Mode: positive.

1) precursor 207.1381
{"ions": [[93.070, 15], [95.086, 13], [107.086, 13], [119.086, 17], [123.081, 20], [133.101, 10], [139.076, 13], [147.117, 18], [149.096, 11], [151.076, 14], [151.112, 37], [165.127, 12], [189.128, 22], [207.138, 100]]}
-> The ion is C13H19O2+. It comes off at 8.4 min.
Peaks:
- m/z 207.138 C13H19O2+ precursor
- m/z 189.128 C13H17O+ (loss of H2O)
- m/z 165.127 C11H17O+ (loss of C2H2O)
- m/z 151.112 C10H15O+ (loss of C3H4O)
- m/z 151.076 C9H11O2+ (loss of C4H8)
- m/z 149.096 C10H13O+ (loss of C3H6O)
- m/z 147.117 C11H15+ (loss of C2H4O2)
- m/z 139.076 C8H11O2+ (loss of C5H8)
- m/z 133.101 C10H13+ (loss of C3H6O2)
- m/z 123.081 C8H11O+ (loss of C5H8O)
- m/z 119.086 C9H11+ (loss of C4H8O2)
- m/z 107.086 C8H11+
- m/z 95.086 C7H11+
- m/z 93.070 C7H9+

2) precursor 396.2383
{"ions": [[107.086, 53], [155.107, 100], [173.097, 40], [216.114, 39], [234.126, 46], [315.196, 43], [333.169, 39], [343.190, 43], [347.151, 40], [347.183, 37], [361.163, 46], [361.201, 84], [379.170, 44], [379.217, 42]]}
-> Likely formula C21H30O6 ([M+NH4]+, ion C21H34NO6+). It comes off at 8.4 min.
Peaks:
- m/z 361.201 C21H29O5+ (loss of H2O + NH3)
- m/z 343.190 C21H27O4+ (loss of 2 H2O + NH3)
- m/z 333.169 C19H25O5+ (loss of C2H9NO)
- m/z 315.196 C20H27O3+ (loss of CH7NO3)
- m/z 234.126 C14H18O3+•
- m/z 216.114 C14H16O2+•
- m/z 173.097 C12H13O+
- m/z 155.107 C9H15O2+
- m/z 107.086 C8H11+

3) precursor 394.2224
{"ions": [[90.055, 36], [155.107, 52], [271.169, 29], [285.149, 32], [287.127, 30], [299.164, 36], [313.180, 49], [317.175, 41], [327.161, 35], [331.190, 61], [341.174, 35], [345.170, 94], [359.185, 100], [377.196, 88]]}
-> The ion is C21H32NO6+. It comes off at 8.4 min.
Peaks:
- m/z 377.196 C21H29O6+ (loss of NH3)
- m/z 359.185 C21H27O5+ (loss of H2O + NH3)
- m/z 345.170 C20H25O5+ (loss of CH7NO)
- m/z 341.174 C21H25O4+ (loss of 2 H2O + NH3)
- m/z 331.190 C20H27O4+ (loss of CH5NO2)
- m/z 317.175 C19H25O4+ (loss of C2H7NO2)
- m/z 313.180 C20H25O3+ (loss of CH7NO3)
- m/z 299.164 C19H23O3+ (loss of C2H9NO3)
- m/z 285.149 C18H21O3+
- m/z 271.169 C18H23O2+
- m/z 155.107 C9H15O2+

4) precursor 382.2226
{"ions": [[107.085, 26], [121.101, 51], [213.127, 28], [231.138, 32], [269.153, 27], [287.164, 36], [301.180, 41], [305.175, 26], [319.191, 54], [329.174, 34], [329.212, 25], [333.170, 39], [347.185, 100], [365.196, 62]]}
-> Likely formula C20H28O6 ([M+NH4]+, ion C20H32NO6+). It comes off at 8.5 min.
Candidates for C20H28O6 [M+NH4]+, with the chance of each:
- Penioxalicin, C=C1CC2OC(=O)C(C)C2C(C)(CC(=O)O)C1CCC(C)=C(C)C(=O)O 6%
- COC(=O)C1(C)CCCC2(C)C(CCC3=CC(=O)OC3)OC(=O)CCC12 6%
- none of these 88%
Peaks:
- m/z 365.196 C20H29O6+ (loss of NH3)
- m/z 347.185 C20H27O5+ (loss of H2O + NH3)
- m/z 333.170 C19H25O5+ (loss of CH7NO)
- m/z 329.174 C20H25O4+ (loss of 2 H2O + NH3)
- m/z 319.191 C19H27O4+ (loss of CH5NO2)
- m/z 305.175 C18H25O4+ (loss of C2H7NO2)
- m/z 301.180 C19H25O3+ (loss of CH7NO3)
- m/z 287.164 C18H23O3+ (loss of C2H9NO3)
- m/z 269.153 C18H21O2+
- m/z 231.138 C15H19O2+
- m/z 121.101 C9H13+
- m/z 107.085 C8H11+

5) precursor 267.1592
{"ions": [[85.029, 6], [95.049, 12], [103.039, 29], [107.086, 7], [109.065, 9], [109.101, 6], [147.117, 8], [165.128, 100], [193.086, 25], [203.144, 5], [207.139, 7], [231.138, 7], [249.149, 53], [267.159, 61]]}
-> The ion is C15H23O4+. It comes off at 8.5 min.
Peaks:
- m/z 267.159 C15H23O4+ precursor
- m/z 249.149 C15H21O3+ (loss of H2O)
- m/z 231.138 C15H19O2+ (loss of 2 H2O)
- m/z 203.144 C14H19O+ (loss of CH2O2 + H2O)
- m/z 193.086 C11H13O3+ (loss of C4H10O)
- m/z 165.128 C11H17O+
- m/z 147.117 C11H15+
- m/z 109.101 C8H13+
- m/z 109.065 C7H9O+
- m/z 107.086 C8H11+
- m/z 103.039 C4H7O3+
- m/z 95.049 C6H7O+
- m/z 85.029 C4H5O2+

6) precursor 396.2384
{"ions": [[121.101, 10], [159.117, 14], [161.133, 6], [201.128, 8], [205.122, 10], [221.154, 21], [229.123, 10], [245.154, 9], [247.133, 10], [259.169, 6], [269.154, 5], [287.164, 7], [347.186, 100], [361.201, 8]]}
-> Likely formula C21H30O6 ([M+NH4]+, ion C21H34NO6+). It comes off at 8.5 min.
Peaks:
- m/z 361.201 C21H29O5+ (loss of H2O + NH3)
- m/z 347.186 C20H27O5+ (loss of CH7NO)
- m/z 287.164 C18H23O3+
- m/z 269.154 C18H21O2+
- m/z 259.169 C17H23O2+
- m/z 247.133 C15H19O3+
- m/z 245.154 C16H21O2+
- m/z 221.154 C14H21O2+
- m/z 205.122 C13H17O2+
- m/z 201.128 C14H17O+
- m/z 161.133 C12H17+
- m/z 159.117 C12H15+
- m/z 121.101 C9H13+

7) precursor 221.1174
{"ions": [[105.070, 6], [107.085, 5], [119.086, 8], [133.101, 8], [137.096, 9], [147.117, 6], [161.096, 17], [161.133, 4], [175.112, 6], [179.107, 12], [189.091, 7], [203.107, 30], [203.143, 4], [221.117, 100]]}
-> The ion is C13H17O3+. It comes off at 8.5 min.
Candidates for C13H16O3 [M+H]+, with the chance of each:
- CC(=O)C=CC12OC1(C)C=CC(=O)C2(C)C 13%
- none of these 87%
Peaks:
- m/z 221.117 C13H17O3+ precursor
- m/z 203.107 C13H15O2+ (loss of H2O)
- m/z 189.091 C12H13O2+ (loss of CH4O)
- m/z 179.107 C11H15O2+ (loss of C2H2O)
- m/z 175.112 C12H15O+ (loss of CH2O2)
- m/z 161.096 C11H13O+ (loss of C2H4O2)
- m/z 147.117 C11H15+ (loss of C2H2O3)
- m/z 137.096 C9H13O+ (loss of C4H4O2)
- m/z 133.101 C10H13+ (loss of C3H4O3)
- m/z 119.086 C9H11+
- m/z 107.085 C8H11+
- m/z 105.070 C8H9+

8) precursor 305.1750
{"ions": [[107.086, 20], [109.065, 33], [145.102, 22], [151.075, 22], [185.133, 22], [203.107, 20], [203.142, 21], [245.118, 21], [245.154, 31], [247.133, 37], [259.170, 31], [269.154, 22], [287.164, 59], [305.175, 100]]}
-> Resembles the [M+H]+ spectrum of parthenolide (C=C1C(=O)OC2C1CCC(C)=CCCC1(C)OC21, m/z 249.1485); the precursor differs by +C3H4O. So [M+H]+ of C18H24O4. Treat the relationship as a lead only. May be an in-source fragment of scan 4. It comes off at 8.5 min.
Peaks:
- m/z 305.175 C18H25O4+ precursor
- m/z 287.164 C18H23O3+ (loss of H2O)
- m/z 269.154 C18H21O2+ (loss of 2 H2O)
- m/z 259.170 C17H23O2+ (loss of CH2O2)
- m/z 247.133 C15H19O3+ (loss of C3H6O)
- m/z 245.154 C16H21O2+ (loss of C2H4O2)
- m/z 245.118 C15H17O3+ (loss of C3H8O)
- m/z 203.142 C14H19O+
- m/z 203.107 C13H15O2+
- m/z 185.133 C14H17+
- m/z 151.075 C9H11O2+
- m/z 145.102 C11H13+
- m/z 109.065 C7H9O+
- m/z 107.086 C8H11+

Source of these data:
Source given for the study: Ocean Environmental Samples
Acquired on: Q Exactive
Study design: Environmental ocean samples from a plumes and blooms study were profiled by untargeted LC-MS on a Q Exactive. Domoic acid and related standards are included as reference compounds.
Sample metadata: method: Q Exactive LC-MS
Data set: 220420 PlumesBlooms EnvMetabOrbi
